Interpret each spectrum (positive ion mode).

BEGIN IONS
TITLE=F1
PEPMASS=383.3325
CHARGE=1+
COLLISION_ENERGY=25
383.3320 100 C27H43O+ (precursor)
81.0708 4 C6H9+
164.9220 2
90.9776 2
109.1022 1 C8H13+
175.1120 1
157.1027 1 C12H13+
95.0865 1 C7H11+
107.0497 1 C7H7O+
159.1165 1
END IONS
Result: Composition C27H43O+; not identified further. Likely class: Steroids and steroid derivatives. RT = 14.6 min.
Structure candidates, most likely first: 3,5-cholestadien-7-one, CC(C)CCCC(C)C1CCC2C3C(=O)C=C4C=CCCC4(C)C3CCC12C as [M+H]+, p=20% | CC(C)CCCC(C)C1CCC2C3=CC=C4CC(=O)CCC4(C)C3CCC21C as [M+H]+, p=12% | 7-Oxocholesterol, CC(C)CCCC(C)C1CCC2C3C(=O)C=C4CC(O)CCC4(C)C3CCC12C as [M+H-H2O]+, p=6% | CC(C)CCCC(C)C1CCC2C3C(C=O)=C4C=CCCC4(C)C3CCC12C as [M+H]+, p=5% | CC(C)CCCC(C)C1CCC2C3CC(=O)C4=CC=CCC4(C)C3CCC12C as [M+H]+, p=3% | none of these, p=54%

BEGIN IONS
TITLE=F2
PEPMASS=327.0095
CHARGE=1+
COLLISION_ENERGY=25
98.9851 100
174.9928 28 C3H9ClO4P+ loss of C6H10Cl2
95.0863 12 C7H11+
81.0707 10 C6H9+
109.1019 10 C8H13+
271.2271 9
225.2223 8
217.1966 7
89.0608 7
123.1174 6 C9H15+
END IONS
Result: Composition C9H19Cl3O4P+; not identified further. RT = 14.6 min

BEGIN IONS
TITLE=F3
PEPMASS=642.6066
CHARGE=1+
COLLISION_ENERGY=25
341.3069 100 C21H41O3+
607.5717 59 C39H75O4+ loss of H2O + NH3
369.3004 11
95.0865 10 C7H11+
168.1982 9
383.0450 8
177.1176 8
341.2698 8
185.8913 8
119.0285 8
END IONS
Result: [M+NH4]+ of DG 18:0_18:0, C39H76O5 (rule-based lipid annotation). The spectrum gives chain length, not branching or attachment site. RT = 14.6 min

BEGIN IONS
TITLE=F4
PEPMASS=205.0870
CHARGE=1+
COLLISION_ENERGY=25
149.0241 100 C8H5O3+ loss of C4H8
84.9606 3
90.9777 3
121.0290 1
121.1021 1
205.0866 1 C12H13O3+ (precursor)
END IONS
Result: Composition C12H13O3+; not identified further. RT = 14.7 min.
Structure candidates for C12H14O4 [M+H-H2O]+, most likely first: Diethyl phthalate, CCOC(=O)c1ccccc1C(=O)OCC, p=27% | Monobutyl phthalate, CCCCOC(=O)c1ccccc1C(=O)O, p=3% | none of these, p=70%

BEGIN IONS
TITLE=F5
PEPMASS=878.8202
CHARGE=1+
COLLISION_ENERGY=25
579.5364 100
605.5532 89 C39H73O4+
577.5231 87 C37H69O4+
230.0722 10
81.0705 10 C6H9+
83.0863 10 C6H11+
95.0864 9 C7H11+
325.2492 7
123.1174 6 C9H15+
144.8728 6
END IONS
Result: triacylglycerol; TG 52:1; C55H104O6; [M+NH4]+. RT = 14.7 min

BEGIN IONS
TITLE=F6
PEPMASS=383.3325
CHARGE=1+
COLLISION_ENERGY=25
383.3320 100 C27H43O+ (precursor)
81.0710 4 C6H9+
164.9212 2
365.3228 2 C27H41+ loss of H2O
90.9775 2
95.0862 1 C7H11+
107.0506 1 C7H7O+
229.9461 1
109.1019 1 C8H13+
247.2434 1 C18H31+ loss of C9H12O
END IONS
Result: Composition C27H43O+; not identified further. RT = 14.7 min.
Structure candidates, most likely first: 3,5-cholestadien-7-one, CC(C)CCCC(C)C1CCC2C3C(=O)C=C4C=CCCC4(C)C3CCC12C as [M+H]+, p=21% | CC(C)CCCC(C)C1CCC2C3=CC=C4CC(=O)CCC4(C)C3CCC21C as [M+H]+, p=12% | 7-Oxocholesterol, CC(C)CCCC(C)C1CCC2C3C(=O)C=C4CC(O)CCC4(C)C3CCC12C as [M+H-H2O]+, p=6% | CC(C)CCCC(C)C1CCC2C3C(C=O)=C4C=CCCC4(C)C3CCC12C as [M+H]+, p=5% | CC(C)CCCC(C)C1CCC2C3CC(=O)C4=CC=CCC4(C)C3CCC12C as [M+H]+, p=3% | none of these, p=53%

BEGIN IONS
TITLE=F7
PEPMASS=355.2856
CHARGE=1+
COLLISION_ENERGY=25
355.2855 100 C21H39O4+ (precursor)
95.0862 20 C7H11+
97.1019 18 C7H13+
81.0708 17 C6H9+
109.1019 17 C8H13+
90.9776 13
83.0861 12 C6H11+
111.1176 11 C8H15+
123.1175 11 C9H15+
263.2390 11 C18H31O+ loss of C3H8O3
END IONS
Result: Composition C21H39O4+; not identified further. RT = 14.7 min

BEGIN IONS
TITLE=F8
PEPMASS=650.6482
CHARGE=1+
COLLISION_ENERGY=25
264.2697 100 C18H34N+
282.2809 17 C18H36NO+
632.6365 16
252.2707 11 C17H34N+
230.1913 5 C16H24N+
184.0743 3
116.9685 3
543.3491 3
END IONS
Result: [M+H]+ of Cer 18:1;O2/24:0, C42H83NO3 (rule-based lipid annotation). RT = 14.7 min

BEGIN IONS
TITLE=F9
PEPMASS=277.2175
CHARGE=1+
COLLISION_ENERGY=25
277.2170 100 C18H29O2+ (precursor)
231.2123 22 C17H27+ loss of CH2O2
259.2067 20
133.1021 19 C10H13+ loss of C8H16O2
119.0867 15 C9H11+ loss of C9H18O2
249.2224 14 C17H29O+ loss of CO
165.0919 14 C10H13O2+ loss of C8H16
147.1173 13 C11H15+ loss of C7H14O2
121.1021 12 C9H13+ loss of C9H16O2
107.0865 11 C8H11+ loss of C10H18O2
END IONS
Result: Composition C18H29O2+; not identified further. RT = 14.7 min

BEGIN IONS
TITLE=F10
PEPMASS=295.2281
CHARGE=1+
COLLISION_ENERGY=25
277.2174 100 C18H29O2+ loss of H2O
295.2278 69 C18H31O3+ (precursor)
90.9776 22
80.9486 19
164.9208 18
249.2222 15
231.2119 13 C17H27+ loss of CH2O2 + H2O
179.1439 11 C12H19O+ loss of C6H12O2
259.2066 9
81.0707 9 C6H9+
END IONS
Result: Composition C18H31O3+; not identified further. RT = 14.7 min

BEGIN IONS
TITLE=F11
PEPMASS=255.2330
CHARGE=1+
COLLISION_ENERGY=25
95.0866 100 C7H11+ loss of C9H20O2
81.0711 98 C6H9+ loss of C10H22O2
219.2107 98
97.1020 83 C7H13+ loss of C9H18O2
135.1177 78 C10H15+ loss of C6H16O2
109.1021 74 C8H13+ loss of C8H18O2
255.2336 70 C16H31O2+ (precursor)
83.0863 64 C6H11+ loss of C10H20O2
149.1333 61
121.1024 58 C9H13+ loss of C7H18O2
END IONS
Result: Composition C16H31O2+; not identified further. RT = 14.7 min

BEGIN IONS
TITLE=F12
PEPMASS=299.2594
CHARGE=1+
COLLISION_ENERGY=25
83.0864 100 C6H11+
97.1021 95 C7H13+
95.0864 87 C7H11+
245.2275 78 C18H29+ loss of 3 H2O
109.1020 76 C8H13+ loss of C10H22O3
81.0708 65 C6H9+
263.2376 48
123.1176 44 C9H15+ loss of C9H20O3
111.1176 40 C8H15+ loss of C10H20O3
133.1020 39 C10H13+ loss of C8H22O3
END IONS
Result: Composition C18H35O3+; not identified further. RT = 14.8 min

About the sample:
Species: Mus musculus
Mass spectrometer: Thermo Q Exactive Plus Orbitrap
Method: positive mode, reversed phase C18
Time: 16 weeks
Material: liver
Treatment: normal diet
Genotype: wild type
Sample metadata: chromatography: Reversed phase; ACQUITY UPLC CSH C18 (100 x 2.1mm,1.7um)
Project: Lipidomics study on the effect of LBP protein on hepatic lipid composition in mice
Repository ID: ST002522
